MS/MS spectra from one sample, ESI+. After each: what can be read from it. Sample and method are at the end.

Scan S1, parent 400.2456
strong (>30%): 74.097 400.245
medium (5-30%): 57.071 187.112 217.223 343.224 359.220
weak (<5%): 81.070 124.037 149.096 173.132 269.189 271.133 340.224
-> Ion formula C22H35NNaO4+; adduct and structure open. This ion alone may not settle the call. Confidence 0.96. Observed at 543 s.
Assigned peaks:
  400.245 precursor
  359.220 C20H32NaO4+ loss of C2H3N
  343.224 C20H32NaO3+ loss of C2H3NO
  340.224 C20H31NNaO2+ loss of C2H4O2
  187.112 C13H15O+
  173.132 C13H17+
  149.096 C10H13O+
  124.037 C4H7NNaO2+
  81.070 C6H9+
  74.097 C4H12N+
  57.071 C4H9+

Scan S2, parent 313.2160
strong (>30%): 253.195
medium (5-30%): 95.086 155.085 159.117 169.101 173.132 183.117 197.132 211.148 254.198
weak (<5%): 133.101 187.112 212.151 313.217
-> Ion formula C21H29O2+; adduct and structure open. Class: Prenol lipids. Confidence 1.00. Observed at 537 s.
Assigned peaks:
  313.217 precursor
  253.195 C19H25+ loss of C2H4O2
  211.148 C16H19+
  197.132 C15H17+
  187.112 C13H15O+
  183.117 C14H15+
  173.132 C13H17+
  169.101 C13H13+
  159.117 C12H15+
  155.085 C12H11+
  95.086 C7H11+

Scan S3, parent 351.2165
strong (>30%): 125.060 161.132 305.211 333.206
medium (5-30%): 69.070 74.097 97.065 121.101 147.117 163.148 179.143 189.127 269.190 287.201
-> Ion formula C20H31O5+; adduct and structure open. Confidence 1.00. Observed at 541 s.
Assigned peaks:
  333.206 C20H29O4+ loss of H2O
  305.211 C19H29O3+ loss of CH2O2
  287.201 C19H27O2+ loss of CH2O2 + H2O
  269.190 C19H25O+ loss of CH6O4
  189.127 C13H17O+
  179.143 C12H19O+
  163.148 C12H19+
  161.132 C12H17+
  147.117 C11H15+
  125.060 C7H9O2+
  97.065 C6H9O+
  69.070 C5H9+

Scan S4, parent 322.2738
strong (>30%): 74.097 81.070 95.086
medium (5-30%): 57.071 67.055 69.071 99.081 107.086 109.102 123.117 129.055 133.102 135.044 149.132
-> Ion formula C20H36NO2+; adduct and structure open. Confidence 1.00. Observed at 538 s.
Assigned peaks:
  149.132 C11H17+
  135.044 C8H7O2+
  123.117 C9H15+
  109.102 C8H13+
  107.086 C8H11+
  99.081 C6H11O+
  95.086 C7H11+
  81.070 C6H9+
  69.071 C5H9+
  67.055 C5H7+
  57.071 C4H9+

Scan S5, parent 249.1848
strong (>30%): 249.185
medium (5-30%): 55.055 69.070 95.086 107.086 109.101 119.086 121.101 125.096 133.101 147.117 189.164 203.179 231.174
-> Ion formula C16H25O2+; adduct and structure open. Confidence 1.00. Observed at 536 s.
Assigned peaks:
  249.185 precursor
  231.174 C16H23O+ loss of H2O
  203.179 C15H23+ loss of CH2O2
  189.164 C14H21+ loss of C2H4O2
  147.117 C11H15+
  125.096 C8H13O+
  119.086 C9H11+
  109.101 C8H13+
  107.086 C8H11+
  95.086 C7H11+
  69.070 C5H9+
  55.055 C4H7+

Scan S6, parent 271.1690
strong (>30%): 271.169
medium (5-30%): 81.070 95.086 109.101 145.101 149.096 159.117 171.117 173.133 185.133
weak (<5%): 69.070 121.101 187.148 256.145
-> Ion formula C18H23O2+; adduct and structure open. Confidence 0.99. Observed at 544 s.
Ranked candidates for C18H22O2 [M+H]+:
  Cc1cc(C(C)c2cc(C)c(O)c(C)c2)cc(C)c1O: 11%
  not listed: 89%
Assigned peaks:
  271.169 precursor
  187.148 C14H19+ loss of C4H4O2
  185.133 C14H17+ loss of C4H6O2
  173.133 C13H17+ loss of C5H6O2
  171.117 C13H15+
  159.117 C12H15+
  149.096 C10H13O+
  145.101 C11H13+
  109.101 C8H13+
  95.086 C7H11+
  81.070 C6H9+
  69.070 C5H9+

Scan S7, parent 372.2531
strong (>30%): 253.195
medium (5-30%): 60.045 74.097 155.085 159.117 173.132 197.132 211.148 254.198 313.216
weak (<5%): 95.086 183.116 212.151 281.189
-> Ion formula C23H34NO3+; adduct and structure open. Class: Prenol lipids. Confidence 0.93. Observed at 537 s.
Assigned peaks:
  313.216 C21H29O2+ loss of C2H5NO
  253.195 C19H25+
  211.148 C16H19+
  197.132 C15H17+
  173.132 C13H17+
  159.117 C12H15+
  155.085 C12H11+
  74.097 C4H12N+
  60.045 C2H6NO+

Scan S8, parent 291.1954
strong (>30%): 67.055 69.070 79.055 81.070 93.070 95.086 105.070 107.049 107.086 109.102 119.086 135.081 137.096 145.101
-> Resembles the [M+H]+ spectrum of FA 18:4;O (m/z 293.2111); the precursor differs by -H2. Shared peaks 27, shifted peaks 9. That gives C18H26O3 ([M+H]+). Likely change: two fewer hydrogens (one more ring or double bond). The formula is firmer than the structure. Observed at 532 s.
Assigned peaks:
  145.101 C11H13+
  137.096 C9H13O+
  135.081 C9H11O+
  119.086 C9H11+
  109.102 C8H13+
  107.086 C8H11+
  107.049 C7H7O+
  105.070 C8H9+
  95.086 C7H11+
  93.070 C7H9+
  81.070 C6H9+
  79.055 C6H7+
  69.070 C5H9+
  67.055 C5H7+

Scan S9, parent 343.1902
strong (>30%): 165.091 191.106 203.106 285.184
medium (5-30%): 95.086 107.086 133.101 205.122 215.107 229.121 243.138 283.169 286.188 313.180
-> Ion formula C21H27O4+; adduct and structure open. Confidence 0.97. Observed at 546 s.
Assigned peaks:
  313.180 C20H25O3+ loss of CH2O
  285.184 C19H25O2+ loss of C2H2O2
  283.169 C19H23O2+ loss of C2H4O2
  243.138 C16H19O2+
  215.107 C14H15O2+
  205.122 C13H17O2+
  203.106 C13H15O2+
  191.106 C12H15O2+
  165.091 C10H13O2+
  107.086 C8H11+
  95.086 C7H11+

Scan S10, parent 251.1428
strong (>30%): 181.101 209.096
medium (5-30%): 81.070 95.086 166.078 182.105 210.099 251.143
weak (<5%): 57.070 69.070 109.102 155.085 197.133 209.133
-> Ion formula C18H19O+; adduct and structure open. Confidence 0.98. Observed at 544 s.
Assigned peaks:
  251.143 precursor
  209.133 C16H17+ loss of C2H2O
  209.096 C15H13O+ loss of C3H6
  181.101 C14H13+ loss of C4H6O
  95.086 C7H11+
  81.070 C6H9+
  69.070 C5H9+

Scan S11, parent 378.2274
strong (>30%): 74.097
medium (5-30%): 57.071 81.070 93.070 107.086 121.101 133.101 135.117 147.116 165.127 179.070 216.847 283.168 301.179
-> Ion formula C21H32NO5+; adduct and structure open. Confidence 0.99. Observed at 532 s.
Assigned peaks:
  179.070 C10H11O3+
  165.127 C11H17O+
  147.116 C11H15+
  135.117 C10H15+
  107.086 C8H11+
  93.070 C7H9+
  81.070 C6H9+
  57.071 C4H9+

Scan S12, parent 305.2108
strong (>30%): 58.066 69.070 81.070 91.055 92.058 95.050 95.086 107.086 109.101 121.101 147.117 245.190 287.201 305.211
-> Ion formula C19H29O3+; adduct and structure open. Confidence 0.99. Observed at 544 s.
Assigned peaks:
  305.211 precursor
  287.201 C19H27O2+ loss of H2O
  245.190 C17H25O+ loss of C2H4O2
  147.117 C11H15+
  109.101 C8H13+
  107.086 C8H11+
  95.086 C7H11+
  95.050 C6H7O+
  91.055 C7H7+
  81.070 C6H9+
  69.070 C5H9+

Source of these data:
Source given for the study: environmental samples
Mass spectrometer: Q Exactive HF
Preparation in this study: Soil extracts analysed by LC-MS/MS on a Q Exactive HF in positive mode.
Setting: forest
Method: positive mode LC-MS/MS, Q Exactive HF
Material: forest soil
Study: Tuebingen Forest Soil Meta-Metabolome
